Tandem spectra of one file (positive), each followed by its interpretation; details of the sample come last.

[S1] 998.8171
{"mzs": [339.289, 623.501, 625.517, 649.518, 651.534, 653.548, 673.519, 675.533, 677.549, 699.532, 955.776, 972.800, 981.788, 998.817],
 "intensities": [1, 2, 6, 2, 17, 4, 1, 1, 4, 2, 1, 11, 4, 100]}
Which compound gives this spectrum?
Ion formula C65H108NO6+; adduct and structure open. Class: Glycerolipids. Observed at 10.3 min.
Fragment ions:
  339.289 C21H39O3+
  623.501 C41H67O4+
  625.517 C41H69O4+
  649.518 C43H69O4+
  651.534 C43H71O4+
  653.548 C43H73O4+
  673.519 C45H69O4+
  675.533 C45H71O4+
  677.549 C45H73O4+
  699.532 C47H71O4+
  955.776 C63H103O6+ loss of C2H5N
  972.800 C63H106NO6+ loss of C2H2
  981.788 C65H105O6+ loss of NH3
  998.817 precursor

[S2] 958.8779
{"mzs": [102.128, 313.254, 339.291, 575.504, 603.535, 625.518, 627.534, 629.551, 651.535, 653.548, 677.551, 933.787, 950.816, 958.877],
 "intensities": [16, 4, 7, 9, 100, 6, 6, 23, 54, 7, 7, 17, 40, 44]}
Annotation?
Best ion formula, uncertain: C61H116NO6+. Observed at 10.5 min.
Fragment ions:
  339.291 C21H39O3+
  575.504 C37H67O4+
  603.535 C39H71O4+
  629.551 C41H73O4+
  958.877 precursor

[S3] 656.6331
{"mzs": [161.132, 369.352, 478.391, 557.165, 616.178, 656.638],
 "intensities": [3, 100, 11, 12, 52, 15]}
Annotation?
Level 3: CE 17:0 | C44H78O2 | [M+NH4]+. Observed at 11.2 min.
Fragment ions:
  369.352 C27H45+
  656.638 precursor

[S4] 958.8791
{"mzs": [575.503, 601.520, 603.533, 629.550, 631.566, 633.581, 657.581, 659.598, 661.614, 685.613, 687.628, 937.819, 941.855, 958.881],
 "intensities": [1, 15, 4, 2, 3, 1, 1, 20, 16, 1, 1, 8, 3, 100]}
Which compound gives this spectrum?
Lipid: TG 58:3 (C61H112O6, [M+NH4]+). Observed at 11.2 min.
Fragment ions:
  575.503 C37H67O4+
  601.520 C39H69O4+
  603.533 C39H71O4+
  629.550 C41H73O4+
  631.566 C41H75O4+
  633.581 C41H77O4+
  657.581 C43H77O4+
  659.598 C43H79O4+
  661.614 C43H81O4+
  685.613 C45H81O4+
  941.855 C61H113O6+ loss of NH3
  958.881 precursor

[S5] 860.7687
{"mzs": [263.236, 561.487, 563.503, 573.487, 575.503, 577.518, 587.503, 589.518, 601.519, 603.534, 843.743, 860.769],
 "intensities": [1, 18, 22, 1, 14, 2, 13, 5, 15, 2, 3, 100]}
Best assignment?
triacylglycerol; TG 51:3; C54H98O6; [M+NH4]+. Observed at 10.3 min.
Fragment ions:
  561.487 C36H65O4+
  563.503 C36H67O4+
  573.487 C37H65O4+
  575.503 C37H67O4+
  577.518 C37H69O4+
  587.503 C38H67O4+
  589.518 C38H69O4+
  601.519 C39H69O4+
  603.534 C39H71O4+
  843.743 C54H99O6+ loss of NH3
  860.769 precursor

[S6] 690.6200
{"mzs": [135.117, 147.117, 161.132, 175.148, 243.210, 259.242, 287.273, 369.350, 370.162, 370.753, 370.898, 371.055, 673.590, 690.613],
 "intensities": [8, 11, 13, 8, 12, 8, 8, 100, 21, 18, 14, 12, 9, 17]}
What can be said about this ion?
Fragments are those of a cholesteryl ester. Mass fits CE 20:4, C47H76O2, as [M+NH4]+. Observed at 10.6 min.
Fragment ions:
  135.117 C10H15+
  147.117 C11H15+
  161.132 C12H17+
  175.148 C13H19+
  243.210 C18H27+
  259.242 C19H31+
  287.273 C21H35+
  369.350 C27H45+
  673.590 C47H77O2+ loss of NH3
  690.613 precursor

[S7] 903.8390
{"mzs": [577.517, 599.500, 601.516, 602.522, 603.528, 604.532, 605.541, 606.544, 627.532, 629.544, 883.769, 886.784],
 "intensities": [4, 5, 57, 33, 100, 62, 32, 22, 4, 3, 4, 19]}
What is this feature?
No annotation. Observed at 10.5 min.

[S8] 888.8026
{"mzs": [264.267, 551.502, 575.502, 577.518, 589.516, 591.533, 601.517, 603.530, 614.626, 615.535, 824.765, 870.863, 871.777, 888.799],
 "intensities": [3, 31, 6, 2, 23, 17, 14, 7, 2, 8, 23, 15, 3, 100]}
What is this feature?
Ion formula C56H106NO6+; adduct and structure open. Class: Glycerolipids. Observed at 10.6 min.
Fragment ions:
  264.267 C18H34N+
  551.502 C35H67O4+
  575.502 C37H67O4+
  577.518 C37H69O4+
  589.516 C38H69O4+
  591.533 C38H71O4+
  601.517 C39H69O4+
  614.626 C42H80NO+
  615.535 C40H71O4+
  824.765 C51H102NO6+ loss of C5H4
  871.777 C56H103O6+ loss of NH3
  888.799 precursor

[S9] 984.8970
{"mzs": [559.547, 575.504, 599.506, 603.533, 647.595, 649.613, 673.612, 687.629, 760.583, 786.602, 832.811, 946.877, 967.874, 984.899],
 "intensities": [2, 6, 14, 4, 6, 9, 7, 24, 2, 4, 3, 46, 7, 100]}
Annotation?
Ion formula C63H118NO6+; adduct and structure open. Class: Glycerolipids. Observed at 11.3 min.
Fragment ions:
  559.547 C38H71O2+
  575.504 C37H67O4+
  599.506 C39H67O4+
  603.533 C39H71O4+
  647.595 C42H79O4+
  649.613 C42H81O4+
  673.612 C44H81O4+
  687.629 C45H83O4+
  832.811 C54H106NO4+
  946.877 C60H116NO6+ loss of C3H2
  967.874 C63H115O6+ loss of NH3
  984.899 precursor

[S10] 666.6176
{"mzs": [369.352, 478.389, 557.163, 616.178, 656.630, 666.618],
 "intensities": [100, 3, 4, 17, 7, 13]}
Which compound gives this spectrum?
[M+NH4]+ of CE 18:2, C45H76O2 (rule-based lipid annotation). Observed at 11.3 min.
Fragment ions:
  369.352 C27H45+
  666.618 precursor

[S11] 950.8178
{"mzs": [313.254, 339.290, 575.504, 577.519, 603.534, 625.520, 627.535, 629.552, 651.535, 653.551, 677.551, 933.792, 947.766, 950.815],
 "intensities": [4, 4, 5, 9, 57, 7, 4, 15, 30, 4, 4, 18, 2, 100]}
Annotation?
triacylglycerol; TG 58:7; C61H104O6; [M+NH4]+. Observed at 10.5 min.
Fragment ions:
  313.254 C22H33O+
  339.290 C21H39O3+
  575.504 C37H67O4+
  577.519 C37H69O4+
  603.534 C39H71O4+
  625.520 C41H69O4+
  627.535 C41H71O4+
  629.552 C41H73O4+
  651.535 C43H71O4+
  653.551 C43H73O4+
  677.551 C45H73O4+
  933.792 C61H105O6+ loss of NH3
  950.815 precursor

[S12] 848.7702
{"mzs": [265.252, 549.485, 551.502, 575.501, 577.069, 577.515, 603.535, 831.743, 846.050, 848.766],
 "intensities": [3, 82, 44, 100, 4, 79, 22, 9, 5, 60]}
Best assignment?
Level 3: TG 50:2 | C53H98O6 | [M+NH4]+. Observed at 10.4 min.
Fragment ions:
  549.485 C35H65O4+
  551.502 C35H67O4+
  575.501 C37H67O4+
  577.515 C37H69O4+
  603.535 C39H71O4+
  831.743 C53H99O6+ loss of NH3
  848.766 precursor

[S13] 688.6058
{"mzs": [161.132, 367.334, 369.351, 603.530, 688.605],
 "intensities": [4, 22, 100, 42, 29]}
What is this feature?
Level 3: CE 20:5 | C47H74O2 | [M+NH4]+. Observed at 10.5 min.
Fragment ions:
  367.334 C27H43+
  369.351 C27H45+
  688.605 precursor

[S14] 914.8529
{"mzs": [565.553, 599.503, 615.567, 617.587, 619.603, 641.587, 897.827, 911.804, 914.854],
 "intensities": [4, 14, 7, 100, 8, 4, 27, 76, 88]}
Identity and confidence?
Best ion formula, uncertain: C59H112NO5+. Observed at 11.2 min.
Fragment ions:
  565.553 C37H73O3+
  615.567 C41H75O3+
  617.587 C41H77O3+
  619.603 C41H79O3+
  641.587 C43H77O3+
  897.827 C59H109O5+ loss of NH3
  914.854 precursor

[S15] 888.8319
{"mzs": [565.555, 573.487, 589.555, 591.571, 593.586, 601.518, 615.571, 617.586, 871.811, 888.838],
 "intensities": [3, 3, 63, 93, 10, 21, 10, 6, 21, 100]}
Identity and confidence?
Best ion formula, uncertain: C57H110NO5+. Observed at 11.1 min.
Fragment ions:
  589.555 C39H73O3+
  591.571 C39H75O3+
  593.586 C39H77O3+
  615.571 C41H75O3+
  617.586 C41H77O3+
  871.811 C57H107O5+ loss of NH3
  888.838 precursor

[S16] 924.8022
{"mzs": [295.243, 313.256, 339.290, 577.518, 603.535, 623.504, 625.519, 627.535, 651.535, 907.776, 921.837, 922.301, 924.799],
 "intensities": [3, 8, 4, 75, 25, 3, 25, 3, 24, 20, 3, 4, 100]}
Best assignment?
Lipid: TG 56:6 (C59H102O6, [M+NH4]+). Observed at 10.5 min.
Fragment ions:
  295.243 C22H31+
  339.290 C21H39O3+
  577.518 C37H69O4+
  603.535 C39H71O4+
  625.519 C41H69O4+
  651.535 C43H71O4+
  907.776 C59H103O6+ loss of NH3
  924.799 precursor

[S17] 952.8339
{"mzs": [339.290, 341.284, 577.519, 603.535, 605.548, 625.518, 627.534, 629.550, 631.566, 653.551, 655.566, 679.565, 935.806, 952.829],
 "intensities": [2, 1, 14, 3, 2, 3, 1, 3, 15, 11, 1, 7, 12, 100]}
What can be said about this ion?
Level 3: TG 58:6 | C61H106O6 | [M+NH4]+. Observed at 10.7 min.
Fragment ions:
  339.290 C21H39O3+
  341.284 C24H37O+
  577.519 C37H69O4+
  603.535 C39H71O4+
  605.548 C39H73O4+
  625.518 C41H69O4+
  627.534 C41H71O4+
  629.550 C41H73O4+
  631.566 C41H75O4+
  653.551 C43H73O4+
  655.566 C43H75O4+
  679.565 C45H75O4+
  935.806 C61H107O6+ loss of NH3
  952.829 precursor

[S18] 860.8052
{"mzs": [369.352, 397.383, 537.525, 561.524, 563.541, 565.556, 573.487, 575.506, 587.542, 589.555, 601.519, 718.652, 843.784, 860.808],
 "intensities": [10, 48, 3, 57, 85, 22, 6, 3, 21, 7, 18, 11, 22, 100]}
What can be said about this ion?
Likely formula C55H102O5 ([M+NH4]+, ion C55H106NO5+). Class: Glycerolipids. Observed at 10.9 min.
Fragment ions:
  369.352 C27H45+
  397.383 C29H49+
  561.524 C37H69O3+
  563.541 C37H71O3+
  565.556 C37H73O3+
  587.542 C39H71O3+
  589.555 C39H73O3+
  843.784 C55H103O5+ loss of NH3
  860.808 precursor

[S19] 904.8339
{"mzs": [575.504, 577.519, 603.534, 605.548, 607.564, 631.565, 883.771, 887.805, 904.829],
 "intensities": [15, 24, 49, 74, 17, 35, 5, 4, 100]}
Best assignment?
[M+NH4]+ of TG 54:2, C57H106O6 (rule-based lipid annotation). Only the total of carbons and double bonds is known. Observed at 10.9 min.
Fragment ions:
  575.504 C37H67O4+
  577.519 C37H69O4+
  603.534 C39H71O4+
  605.548 C39H73O4+
  607.564 C39H75O4+
  631.565 C41H75O4+
  887.805 C57H107O6+ loss of NH3
  904.829 precursor

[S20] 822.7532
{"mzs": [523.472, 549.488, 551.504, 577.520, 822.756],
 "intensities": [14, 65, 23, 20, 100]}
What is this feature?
[M+NH4]+ of TG 48:1, C51H96O6 (rule-based lipid annotation). Observed at 10.4 min.
Fragment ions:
  523.472 C33H63O4+
  549.488 C35H65O4+
  551.504 C35H67O4+
  577.520 C37H69O4+
  822.756 precursor

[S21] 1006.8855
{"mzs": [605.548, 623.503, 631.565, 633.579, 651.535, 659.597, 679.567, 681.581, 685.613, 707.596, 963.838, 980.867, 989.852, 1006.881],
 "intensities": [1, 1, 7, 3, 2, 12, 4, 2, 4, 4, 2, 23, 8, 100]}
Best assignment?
Ion formula C65H116NO6+; adduct and structure open. Class: Glycerolipids. Observed at 10.9 min.
Fragment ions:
  605.548 C39H73O4+
  623.503 C41H67O4+
  631.565 C41H75O4+
  633.579 C41H77O4+
  651.535 C43H71O4+
  659.597 C43H79O4+
  679.567 C45H75O4+
  681.581 C45H77O4+
  685.613 C45H81O4+
  707.596 C47H79O4+
  963.838 C63H111O6+ loss of C2H5N
  980.867 C63H114NO6+ loss of C2H2
  989.852 C65H113O6+ loss of NH3
  1006.881 precursor

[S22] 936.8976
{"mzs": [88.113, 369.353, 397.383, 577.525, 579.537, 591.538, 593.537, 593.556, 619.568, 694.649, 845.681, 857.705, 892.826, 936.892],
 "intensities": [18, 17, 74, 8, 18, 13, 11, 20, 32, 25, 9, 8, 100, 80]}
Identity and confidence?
Ion formula C59H118NO6+; adduct and structure open. Class: Glycerolipids. Observed at 11.0 min.
Fragment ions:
  369.353 C27H45+
  397.383 C29H49+
  579.537 C37H71O4+
  892.826 C56H110NO6+ loss of C3H8
  936.892 precursor

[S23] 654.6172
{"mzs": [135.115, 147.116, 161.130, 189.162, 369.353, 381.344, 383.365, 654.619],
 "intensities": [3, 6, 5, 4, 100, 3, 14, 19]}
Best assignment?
cholesteryl ester; CE 17:1; C44H76O2; [M+NH4]+. Observed at 10.9 min.
Fragment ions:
  147.116 C11H15+
  369.353 C27H45+
  383.365 C28H47+
  654.619 precursor

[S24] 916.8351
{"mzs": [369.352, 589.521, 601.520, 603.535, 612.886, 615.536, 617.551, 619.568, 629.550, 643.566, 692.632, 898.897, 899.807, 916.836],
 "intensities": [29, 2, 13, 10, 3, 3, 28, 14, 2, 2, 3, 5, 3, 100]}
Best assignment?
triacylglycerol; TG 55:3; C58H106O6; [M+NH4]+. Observed at 10.8 min.
Fragment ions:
  369.352 C27H45+
  589.521 C38H69O4+
  601.520 C39H69O4+
  603.535 C39H71O4+
  615.536 C40H71O4+
  617.551 C40H73O4+
  619.568 C40H75O4+
  629.550 C41H73O4+
  643.566 C42H75O4+
  899.807 C58H107O6+ loss of NH3
  916.836 precursor

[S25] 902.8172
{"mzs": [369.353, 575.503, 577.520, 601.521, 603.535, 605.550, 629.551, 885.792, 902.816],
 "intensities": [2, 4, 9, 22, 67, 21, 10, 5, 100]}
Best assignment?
triacylglycerol; TG 54:3; C57H104O6; [M+NH4]+. Observed at 10.7 min.
Fragment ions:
  575.503 C37H67O4+
  577.520 C37H69O4+
  601.521 C39H69O4+
  603.535 C39H71O4+
  605.550 C39H73O4+
  629.551 C41H73O4+
  885.792 C57H105O6+ loss of NH3
  902.816 precursor

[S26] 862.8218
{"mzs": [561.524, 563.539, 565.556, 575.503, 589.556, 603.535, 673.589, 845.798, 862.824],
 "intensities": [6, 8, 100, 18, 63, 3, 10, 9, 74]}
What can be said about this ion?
[M+NH4]+ of C55H104O5. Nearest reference: TG O-52:2; the fit is partial. Class: ether triacylglycerol. Observed at 11.1 min.
Fragment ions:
  565.556 C37H73O3+
  589.556 C39H73O3+
  862.824 precursor

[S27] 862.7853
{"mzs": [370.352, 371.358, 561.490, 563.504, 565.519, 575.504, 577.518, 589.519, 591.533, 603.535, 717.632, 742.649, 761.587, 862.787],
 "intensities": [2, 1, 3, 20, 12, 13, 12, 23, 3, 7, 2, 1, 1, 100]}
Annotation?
[M+NH4]+ of TG 51:2, C54H100O6 (rule-based lipid annotation). Observed at 10.6 min.
Fragment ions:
  561.490 C36H65O4+
  563.504 C36H67O4+
  565.519 C36H69O4+
  575.504 C37H67O4+
  577.518 C37H69O4+
  589.519 C38H69O4+
  591.533 C38H71O4+
  603.535 C39H71O4+
  862.787 precursor

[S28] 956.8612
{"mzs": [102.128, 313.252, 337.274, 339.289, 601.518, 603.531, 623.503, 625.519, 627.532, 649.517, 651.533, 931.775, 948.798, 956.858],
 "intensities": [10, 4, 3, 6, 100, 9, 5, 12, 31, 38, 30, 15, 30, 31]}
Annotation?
Best ion formula, uncertain: C61H114NO6+. Observed at 10.3 min.
Fragment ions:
  339.289 C21H39O3+
  601.518 C39H69O4+
  603.531 C39H71O4+
  627.532 C41H71O4+
  956.858 precursor

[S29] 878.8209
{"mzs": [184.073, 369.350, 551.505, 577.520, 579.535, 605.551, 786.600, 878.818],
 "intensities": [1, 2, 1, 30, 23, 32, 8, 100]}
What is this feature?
Level 3: TG 52:1 | C55H104O6 | [M+NH4]+. Only the total of carbons and double bonds is known. Observed at 10.9 min.
Fragment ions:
  369.350 C27H45+
  577.520 C37H69O4+
  579.535 C37H71O4+
  605.551 C39H73O4+
  878.818 precursor

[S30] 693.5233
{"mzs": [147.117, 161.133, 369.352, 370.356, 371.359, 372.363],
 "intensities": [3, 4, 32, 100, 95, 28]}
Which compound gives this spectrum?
No confident match or formula. Observed at 10.7 min.

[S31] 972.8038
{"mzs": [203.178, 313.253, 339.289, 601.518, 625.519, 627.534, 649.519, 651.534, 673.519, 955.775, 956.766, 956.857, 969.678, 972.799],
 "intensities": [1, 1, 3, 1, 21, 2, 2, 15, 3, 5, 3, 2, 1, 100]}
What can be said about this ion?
Lipid: TG 60:10 (C63H102O6, [M+NH4]+). Only the total of carbons and double bonds is known. Observed at 10.3 min.
Fragment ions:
  313.253 C22H33O+
  339.289 C21H39O3+
  601.518 C39H69O4+
  625.519 C41H69O4+
  627.534 C41H71O4+
  649.519 C43H69O4+
  651.534 C43H71O4+
  673.519 C45H69O4+
  955.775 C63H103O6+ loss of NH3
  956.766 C62H102NO6+ loss of CH4
  972.799 precursor

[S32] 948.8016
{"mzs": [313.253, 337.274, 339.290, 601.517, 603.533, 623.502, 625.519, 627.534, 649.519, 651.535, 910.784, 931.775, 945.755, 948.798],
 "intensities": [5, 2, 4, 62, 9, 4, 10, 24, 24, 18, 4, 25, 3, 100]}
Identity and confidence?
Lipid: TG 58:8 (C61H102O6, [M+NH4]+). Observed at 10.3 min.
Fragment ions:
  313.253 C22H33O+
  339.290 C21H39O3+
  601.517 C39H69O4+
  603.533 C39H71O4+
  623.502 C41H67O4+
  625.519 C41H69O4+
  627.534 C41H71O4+
  649.519 C43H69O4+
  651.535 C43H71O4+
  910.784 C58H104NO6+ loss of C3H2
  931.775 C61H103O6+ loss of NH3
  948.798 precursor

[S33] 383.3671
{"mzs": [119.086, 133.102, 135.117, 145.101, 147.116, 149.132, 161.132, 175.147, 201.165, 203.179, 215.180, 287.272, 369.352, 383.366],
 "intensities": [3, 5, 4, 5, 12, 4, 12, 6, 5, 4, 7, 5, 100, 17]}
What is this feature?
Ion formula C28H47+; adduct and structure open. Class: Steroids and steroid derivatives. Observed at 11.0 min.
Fragment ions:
  135.117 C10H15+
  145.101 C11H13+
  147.116 C11H15+
  161.132 C12H17+
  175.147 C13H19+
  201.165 C15H21+
  203.179 C15H23+
  215.180 C16H23+
  287.272 C21H35+ loss of C7H12
  369.352 C27H45+ loss of CH2
  383.366 precursor
Ranked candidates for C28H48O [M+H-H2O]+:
  Campesterol, CC(C)C(C)CCC(C)C1CCC2C3CC=C4CC(O)CCC4(C)C3CCC12C 8%
  CCC(C)CCCC(C)C1CCC2C3CC=C4CC(O)CCC4(C)C3CCC12C 4%
  something else 88%

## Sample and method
Organism or sample type: Mus musculus
Preparation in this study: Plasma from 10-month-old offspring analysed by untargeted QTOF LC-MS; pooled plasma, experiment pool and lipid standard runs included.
Run details: time: 10 months; treatment: maternal Mediterranean high-fat diet, no BPA; material: plasma
Dataset: Metabolomics Workbench ST000670 - GNPS - Exposure to high fat diets and bisphenol
Accession: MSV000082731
